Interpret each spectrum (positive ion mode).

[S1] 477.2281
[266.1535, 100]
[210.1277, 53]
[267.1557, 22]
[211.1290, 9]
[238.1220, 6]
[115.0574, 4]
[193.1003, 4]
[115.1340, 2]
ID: Loperamide, CN(C)C(=O)C(CCN1CCC(O)(c2ccc(Cl)cc2)CC1)(c1ccccc1)c1ccccc1; C29H33ClN2O2, [M+H]+. No standard was run. Class: Benzene and substituted derivatives. tR 4.2 min.
Chance of each structure for C29H33ClN2O2 [M+H]+: Loperamide, CN(C)C(=O)C(CCN1CCC(O)(c2ccc(Cl)cc2)CC1)(c1ccccc1)c1ccccc1 (0.97); something else (0.03)
Fragment ions: 210.1277 C15H16N+; 238.1220 C16H16NO+; 266.1535 C18H20NO+

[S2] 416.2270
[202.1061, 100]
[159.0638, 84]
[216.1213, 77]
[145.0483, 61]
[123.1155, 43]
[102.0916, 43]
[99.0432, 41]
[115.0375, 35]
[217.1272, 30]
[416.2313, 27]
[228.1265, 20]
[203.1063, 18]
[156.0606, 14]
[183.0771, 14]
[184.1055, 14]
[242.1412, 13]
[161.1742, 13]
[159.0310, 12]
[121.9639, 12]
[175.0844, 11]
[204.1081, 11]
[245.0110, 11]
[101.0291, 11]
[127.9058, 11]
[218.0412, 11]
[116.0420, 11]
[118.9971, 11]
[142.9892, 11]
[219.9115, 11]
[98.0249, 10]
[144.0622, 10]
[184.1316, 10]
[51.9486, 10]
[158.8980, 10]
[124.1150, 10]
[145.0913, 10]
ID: Likely formula C20H33NO8 ([M+H]+, ion C20H34NO8+). tR 3.2 min.
Chance of each structure for C20H33NO8 [M+H]+: COC(=O)CCC(=O)OCCN1C(C)(C)CC(OC(=O)CCC(=O)O)CC1(C)C (in silico) (0.17); something else (0.83)
Fragment ions: 98.0249 C4H4NO2+; 99.0432 C5H7O2+; 102.0916 C5H12NO+; 115.0375 C5H7O3+; 118.9971 C3H3O5+; 123.1155 C9H15+; 145.0483 C6H9O4+; 159.0638 C7H11O4+; 184.1316 C10H18NO2+; 202.1061 C9H16NO4+; 203.1063 C13H15O2+; 216.1213 C10H18NO4+; 416.2313 precursor

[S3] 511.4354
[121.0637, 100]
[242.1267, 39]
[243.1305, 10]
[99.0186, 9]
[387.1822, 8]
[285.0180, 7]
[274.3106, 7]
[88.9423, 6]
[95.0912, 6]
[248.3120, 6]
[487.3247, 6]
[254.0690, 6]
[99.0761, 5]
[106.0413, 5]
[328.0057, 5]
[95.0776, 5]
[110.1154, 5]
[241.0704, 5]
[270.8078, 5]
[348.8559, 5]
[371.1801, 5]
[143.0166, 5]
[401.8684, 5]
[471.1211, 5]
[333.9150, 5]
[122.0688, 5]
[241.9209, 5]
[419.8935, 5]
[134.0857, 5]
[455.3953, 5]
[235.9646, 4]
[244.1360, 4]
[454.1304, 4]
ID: Composition C32H55N4O+; not identified further. Class: Phenol ethers. tR 6.6 min.
Fragment ions: 121.0637 C8H9O+; 242.1267 C14H16N3O+; 455.3953 C30H51N2O+ (C2H4N2 lost)

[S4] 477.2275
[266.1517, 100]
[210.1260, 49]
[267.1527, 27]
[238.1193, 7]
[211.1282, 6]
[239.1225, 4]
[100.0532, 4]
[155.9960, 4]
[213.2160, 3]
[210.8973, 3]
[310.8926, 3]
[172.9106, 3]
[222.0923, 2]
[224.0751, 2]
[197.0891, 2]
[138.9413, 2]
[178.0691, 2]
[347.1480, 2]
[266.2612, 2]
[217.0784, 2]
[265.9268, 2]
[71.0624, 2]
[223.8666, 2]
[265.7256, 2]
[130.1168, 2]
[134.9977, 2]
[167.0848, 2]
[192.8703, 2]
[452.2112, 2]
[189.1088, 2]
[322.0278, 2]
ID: Loperamide, CN(C)C(=O)C(CCN1CCC(O)(c2ccc(Cl)cc2)CC1)(c1ccccc1)c1ccccc1; C29H33ClN2O2, [M+H]+. No standard was run. Class: Benzene and substituted derivatives. tR 4.1 min.
Chance of each structure for C29H33ClN2O2 [M+H]+: Loperamide, CN(C)C(=O)C(CCN1CCC(O)(c2ccc(Cl)cc2)CC1)(c1ccccc1)c1ccccc1 (0.96); something else (0.04)
Fragment ions: 238.1193 C16H16NO+; 266.1517 C18H20NO+

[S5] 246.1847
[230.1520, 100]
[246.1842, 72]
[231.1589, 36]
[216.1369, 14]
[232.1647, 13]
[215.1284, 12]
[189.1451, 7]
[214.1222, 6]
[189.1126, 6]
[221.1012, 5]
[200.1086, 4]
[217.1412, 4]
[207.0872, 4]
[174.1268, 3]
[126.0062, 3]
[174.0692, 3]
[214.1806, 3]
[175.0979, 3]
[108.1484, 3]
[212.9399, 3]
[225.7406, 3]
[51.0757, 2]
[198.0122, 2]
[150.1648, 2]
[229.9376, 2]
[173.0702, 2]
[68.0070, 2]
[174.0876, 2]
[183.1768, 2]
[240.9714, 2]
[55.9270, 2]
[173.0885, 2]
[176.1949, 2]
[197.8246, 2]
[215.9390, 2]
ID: Likely formula C16H23NO ([M+H]+, ion C16H24NO+). tR 6.5 min.
Chance of each structure for C16H23NO [M+H]+: 5,7-ditert-butyl-2-methyl-1,3-benzoxazole, Cc1nc2cc(C(C)(C)C)cc(C(C)(C)C)c2o1 (0.33); 6,8-ditert-butyl-2H-pyrano[2,3-c]pyridine, CC(C)(C)c1cc2c(c(C(C)(C)C)n1)OCC=C2 (0.04); something else (0.63)
Fragment ions: 216.1369 C14H18NO+ (C2H6 lost); 230.1520 C15H20NO+ (CH4 lost); 246.1842 precursor

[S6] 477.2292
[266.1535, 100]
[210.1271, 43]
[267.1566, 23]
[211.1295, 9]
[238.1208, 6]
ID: Loperamide, CN(C)C(=O)C(CCN1CCC(O)(c2ccc(Cl)cc2)CC1)(c1ccccc1)c1ccccc1; C29H33ClN2O2, [M+H]+. No standard was run. Class: Benzene and substituted derivatives. tR 4.5 min.
Chance of each structure for C29H33ClN2O2 [M+H]+: Loperamide, CN(C)C(=O)C(CCN1CCC(O)(c2ccc(Cl)cc2)CC1)(c1ccccc1)c1ccccc1 (1.00); something else (0.00)
Fragment ions: 238.1208 C16H16NO+; 266.1535 C18H20NO+

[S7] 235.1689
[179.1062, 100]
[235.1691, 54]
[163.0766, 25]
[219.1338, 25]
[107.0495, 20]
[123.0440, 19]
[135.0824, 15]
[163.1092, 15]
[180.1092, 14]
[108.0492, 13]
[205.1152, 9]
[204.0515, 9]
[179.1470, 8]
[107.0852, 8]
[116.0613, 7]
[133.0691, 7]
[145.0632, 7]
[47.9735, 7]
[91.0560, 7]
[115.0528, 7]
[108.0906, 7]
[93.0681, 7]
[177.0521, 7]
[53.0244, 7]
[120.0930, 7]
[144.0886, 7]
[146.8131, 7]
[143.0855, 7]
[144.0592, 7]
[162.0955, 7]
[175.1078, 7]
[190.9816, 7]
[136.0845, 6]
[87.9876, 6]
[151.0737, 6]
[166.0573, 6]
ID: Composition C15H23O2+; not identified further. tR 5.9 min.
Fragment ions: 93.0681 C7H9+; 107.0495 C7H7O+; 107.0852 C8H11+; 115.0528 C9H7+; 123.0440 C7H7O2+; 151.0737 C9H11O2+ (C6H12 lost); 163.0766 C10H11O2+ (C5H12 lost); 179.1062 C11H15O2+ (C4H8 lost); 235.1691 precursor

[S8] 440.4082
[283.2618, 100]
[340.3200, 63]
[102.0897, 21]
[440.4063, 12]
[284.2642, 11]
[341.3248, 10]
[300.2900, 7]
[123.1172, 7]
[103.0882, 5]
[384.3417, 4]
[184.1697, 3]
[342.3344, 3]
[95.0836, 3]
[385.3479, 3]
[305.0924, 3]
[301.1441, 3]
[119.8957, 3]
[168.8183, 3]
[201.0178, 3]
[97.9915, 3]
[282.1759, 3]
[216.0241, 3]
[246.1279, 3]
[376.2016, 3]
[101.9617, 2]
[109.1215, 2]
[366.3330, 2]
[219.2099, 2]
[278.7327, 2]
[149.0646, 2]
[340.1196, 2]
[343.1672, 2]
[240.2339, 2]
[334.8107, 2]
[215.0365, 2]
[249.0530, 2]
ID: Likely formula C27H53NO3 ([M+H]+, ion C27H54NO3+). Class: Fatty Acyls. tR 6.0 min.
Chance of each structure for C27H53NO3 [M+H]+: CCCCCCCCCCCCCCCC(=O)OCCN1C(C)(C)CC(O)CC1(C)C (in silico) (0.21); something else (0.79)
Fragment ions: 102.0897 C5H12NO+; 123.1172 C9H15+; 283.2618 C18H35O2+; 300.2900 C18H38NO2+; 340.3200 C21H42NO2+; 384.3417 C23H46NO3+ (C4H8 lost); 440.4063 precursor

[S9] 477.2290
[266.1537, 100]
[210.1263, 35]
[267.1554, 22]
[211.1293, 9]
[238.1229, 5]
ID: Loperamide, CN(C)C(=O)C(CCN1CCC(O)(c2ccc(Cl)cc2)CC1)(c1ccccc1)c1ccccc1; C29H33ClN2O2, [M+H]+. No standard was run. Class: Benzene and substituted derivatives. tR 4.4 min.
Chance of each structure for C29H33ClN2O2 [M+H]+: Loperamide, CN(C)C(=O)C(CCN1CCC(O)(c2ccc(Cl)cc2)CC1)(c1ccccc1)c1ccccc1 (1.00); something else (0.00)
Fragment ions: 238.1229 C16H16NO+; 266.1537 C18H20NO+

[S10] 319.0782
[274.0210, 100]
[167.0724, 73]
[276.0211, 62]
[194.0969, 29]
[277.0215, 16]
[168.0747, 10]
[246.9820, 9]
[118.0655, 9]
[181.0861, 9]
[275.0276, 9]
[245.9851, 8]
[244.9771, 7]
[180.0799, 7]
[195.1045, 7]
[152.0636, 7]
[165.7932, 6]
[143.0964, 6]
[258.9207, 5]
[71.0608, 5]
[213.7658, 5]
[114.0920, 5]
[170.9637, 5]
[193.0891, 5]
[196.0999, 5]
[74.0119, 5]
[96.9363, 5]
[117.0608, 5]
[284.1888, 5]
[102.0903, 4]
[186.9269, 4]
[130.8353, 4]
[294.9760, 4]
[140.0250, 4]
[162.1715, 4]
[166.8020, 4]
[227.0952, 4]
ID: Brompheniramine, CN(C)CCC(c1ccc(Br)cc1)c1ccccn1; C16H19BrN2, [M+H]+. No standard was run. Class: Pyridines and derivatives. tR 3.3 min.
Chance of each structure for C16H19BrN2 [M+H]+: Brompheniramine, CN(C)CCC(c1ccc(Br)cc1)c1ccccn1 (0.97); something else (0.03)
Fragment ions: 71.0608 C3H7N2+; 118.0655 C8H8N+; 274.0210 C14H13BrN+ (C2H7N lost)

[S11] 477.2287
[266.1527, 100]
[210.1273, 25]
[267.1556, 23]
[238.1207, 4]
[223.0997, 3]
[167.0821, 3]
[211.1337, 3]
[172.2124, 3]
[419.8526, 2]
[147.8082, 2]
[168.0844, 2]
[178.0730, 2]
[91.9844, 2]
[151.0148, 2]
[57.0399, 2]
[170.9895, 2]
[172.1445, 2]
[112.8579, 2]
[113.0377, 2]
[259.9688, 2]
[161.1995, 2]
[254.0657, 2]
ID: Loperamide, CN(C)C(=O)C(CCN1CCC(O)(c2ccc(Cl)cc2)CC1)(c1ccccc1)c1ccccc1; C29H33ClN2O2, [M+H]+. No standard was run. Class: Benzene and substituted derivatives. tR 4.1 min.
Chance of each structure for C29H33ClN2O2 [M+H]+: Loperamide, CN(C)C(=O)C(CCN1CCC(O)(c2ccc(Cl)cc2)CC1)(c1ccccc1)c1ccccc1 (0.96); something else (0.04)
Fragment ions: 238.1207 C16H16NO+; 266.1527 C18H20NO+

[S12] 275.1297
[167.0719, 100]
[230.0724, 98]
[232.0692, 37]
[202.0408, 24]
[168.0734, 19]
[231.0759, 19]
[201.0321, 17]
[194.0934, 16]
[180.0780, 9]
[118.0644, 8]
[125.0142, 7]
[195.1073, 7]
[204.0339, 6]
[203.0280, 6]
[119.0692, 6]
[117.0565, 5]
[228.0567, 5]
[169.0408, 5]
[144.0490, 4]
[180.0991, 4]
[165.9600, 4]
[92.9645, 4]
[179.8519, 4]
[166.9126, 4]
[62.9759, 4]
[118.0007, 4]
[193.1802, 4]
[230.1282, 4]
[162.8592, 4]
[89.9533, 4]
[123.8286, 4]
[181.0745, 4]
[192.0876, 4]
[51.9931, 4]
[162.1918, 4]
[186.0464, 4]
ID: chlorpheniramine, CN(C)CCC(c1ccc(Cl)cc1)c1ccccn1; C16H19ClN2, [M+H]+. No standard was run. Class: Pyridines and derivatives. tR 3.4 min.
Chance of each structure for C16H19ClN2 [M+H]+: chlorpheniramine, CN(C)CCC(c1ccc(Cl)cc1)c1ccccn1 (0.96); something else (0.04)
Fragment ions: 118.0644 C8H8N+; 125.0142 C7H6Cl+ chlorobenzyl; 202.0408 C12H9ClN+ (C4H11N lost); 230.0724 C14H13ClN+ (C2H7N lost)

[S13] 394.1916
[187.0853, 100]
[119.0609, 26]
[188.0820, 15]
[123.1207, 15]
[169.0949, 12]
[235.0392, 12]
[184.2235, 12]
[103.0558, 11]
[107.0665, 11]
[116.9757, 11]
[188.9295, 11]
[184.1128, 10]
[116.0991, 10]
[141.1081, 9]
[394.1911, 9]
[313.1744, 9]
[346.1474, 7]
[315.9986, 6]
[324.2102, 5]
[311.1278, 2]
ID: Pirenperone, Cc1nc2ccccn2c(=O)c1CCN1CCC(C(=O)c2ccc(F)cc2)CC1; C23H24FN3O2, [M+H]+. No standard was run. tR 3.5 min.
Chance of each structure for C23H24FN3O2 [M+H]+: Pirenperone, Cc1nc2ccccn2c(=O)c1CCN1CCC(C(=O)c2ccc(F)cc2)CC1 (0.95); something else (0.05)
Fragment ions: 141.1081 C9H14F+; 169.0949 C8H13N2O2+; 394.1911 precursor

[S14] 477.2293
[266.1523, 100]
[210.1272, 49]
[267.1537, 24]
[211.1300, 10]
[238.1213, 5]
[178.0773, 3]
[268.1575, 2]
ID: Loperamide, CN(C)C(=O)C(CCN1CCC(O)(c2ccc(Cl)cc2)CC1)(c1ccccc1)c1ccccc1; C29H33ClN2O2, [M+H]+. No standard was run. Class: Benzene and substituted derivatives. tR 4.3 min.
Chance of each structure for C29H33ClN2O2 [M+H]+: Loperamide, CN(C)C(=O)C(CCN1CCC(O)(c2ccc(Cl)cc2)CC1)(c1ccccc1)c1ccccc1 (0.99); something else (0.01)
Fragment ions: 238.1213 C16H16NO+; 266.1523 C18H20NO+

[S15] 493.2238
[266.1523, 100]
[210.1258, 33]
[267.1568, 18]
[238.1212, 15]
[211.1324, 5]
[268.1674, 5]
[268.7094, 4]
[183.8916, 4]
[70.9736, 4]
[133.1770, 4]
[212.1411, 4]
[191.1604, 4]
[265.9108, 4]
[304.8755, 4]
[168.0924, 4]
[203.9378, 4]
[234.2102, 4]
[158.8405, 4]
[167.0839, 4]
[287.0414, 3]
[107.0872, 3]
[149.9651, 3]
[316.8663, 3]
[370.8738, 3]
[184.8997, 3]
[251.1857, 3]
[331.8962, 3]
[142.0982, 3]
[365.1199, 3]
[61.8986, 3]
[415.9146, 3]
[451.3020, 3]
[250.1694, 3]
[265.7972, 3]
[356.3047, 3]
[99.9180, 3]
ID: Likely formula C29H33ClN2O3 ([M+H]+, ion C29H34ClN2O3+). Class: Benzene and substituted derivatives. tR 4.7 min.
Chance of each structure for C29H33ClN2O3 [M+H]+: loperamide oxide, CN(C)C(=O)C(CC[N+]1([O-])CCC(O)(c2ccc(Cl)cc2)CC1)(c1ccccc1)c1ccccc1 (0.46); CN(C)C(=O)C(CCN1CCC(O)(c2ccc(Cl)cc2)C(O)C1)(c1ccccc1)c1ccccc1 (in silico) (0.10); something else (0.44)
Fragment ions: 211.1324 C12H19O3+

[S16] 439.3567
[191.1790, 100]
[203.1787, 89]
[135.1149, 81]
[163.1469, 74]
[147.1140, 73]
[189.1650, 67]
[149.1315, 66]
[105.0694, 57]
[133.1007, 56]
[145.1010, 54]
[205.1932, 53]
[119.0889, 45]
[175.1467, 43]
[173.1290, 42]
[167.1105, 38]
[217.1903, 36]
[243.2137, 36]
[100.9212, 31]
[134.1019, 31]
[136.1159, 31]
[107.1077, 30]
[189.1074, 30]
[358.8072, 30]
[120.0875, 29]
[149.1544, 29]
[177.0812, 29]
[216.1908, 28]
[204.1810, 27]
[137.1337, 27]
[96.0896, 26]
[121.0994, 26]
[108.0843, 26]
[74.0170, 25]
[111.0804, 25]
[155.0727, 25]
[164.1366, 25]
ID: Composition C30H47O2+; not identified further. Class: Prenol lipids. tR 6.9 min.
Fragment ions: 105.0694 C8H9+; 111.0804 C7H11O+; 121.0994 C9H13+; 133.1007 C10H13+; 135.1149 C10H15+; 137.1337 C10H17+; 145.1010 C11H13+; 149.1315 C11H17+; 163.1469 C12H19+; 175.1467 C13H19+; 189.1650 C14H21+; 191.1790 C14H23+; 203.1787 C15H23+; 205.1932 C15H25+

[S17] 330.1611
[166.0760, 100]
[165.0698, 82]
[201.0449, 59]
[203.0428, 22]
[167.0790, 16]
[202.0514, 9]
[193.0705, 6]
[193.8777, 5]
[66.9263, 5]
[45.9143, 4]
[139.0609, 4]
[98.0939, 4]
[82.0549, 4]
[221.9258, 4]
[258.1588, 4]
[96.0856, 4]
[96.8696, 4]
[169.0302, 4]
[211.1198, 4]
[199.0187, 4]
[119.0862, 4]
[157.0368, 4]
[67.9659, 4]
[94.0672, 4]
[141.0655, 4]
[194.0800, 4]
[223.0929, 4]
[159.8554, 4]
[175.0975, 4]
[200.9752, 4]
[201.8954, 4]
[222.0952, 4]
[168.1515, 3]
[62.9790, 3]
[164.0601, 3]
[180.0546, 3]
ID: Composition C20H25ClNO+; not identified further. Class: Benzene and substituted derivatives. tR 4.5 min.
Fragment ions: 165.0698 C13H9+; 201.0449 C13H10Cl+

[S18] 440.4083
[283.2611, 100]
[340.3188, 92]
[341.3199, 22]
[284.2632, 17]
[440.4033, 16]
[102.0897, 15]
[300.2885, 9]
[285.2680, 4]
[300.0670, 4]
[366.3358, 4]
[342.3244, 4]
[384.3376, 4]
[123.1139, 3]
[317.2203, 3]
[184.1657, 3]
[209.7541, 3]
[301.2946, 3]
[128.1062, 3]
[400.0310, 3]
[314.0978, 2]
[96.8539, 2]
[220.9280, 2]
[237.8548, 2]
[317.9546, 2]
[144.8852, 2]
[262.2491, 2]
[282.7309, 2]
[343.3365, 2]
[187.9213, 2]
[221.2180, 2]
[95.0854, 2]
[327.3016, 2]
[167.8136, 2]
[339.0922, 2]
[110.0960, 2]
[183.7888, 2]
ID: Likely formula C27H53NO3 ([M+H]+, ion C27H54NO3+). Class: Fatty Acyls. tR 6.0 min.
Chance of each structure for C27H53NO3 [M+H]+: CCCCCCCCCCCCCCCC(=O)OCCN1C(C)(C)CC(O)CC1(C)C (in silico) (0.21); something else (0.79)
Fragment ions: 102.0897 C5H12NO+; 283.2611 C18H35O2+; 300.2885 C18H38NO2+; 340.3188 C21H42NO2+; 366.3358 C23H44NO2+ (C4H10O lost); 440.4033 precursor

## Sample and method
MS platform: maXis
Extract: methanol
Run type: standard
Dose: 10 µM
Title: NIH Pharmacologically Active Library
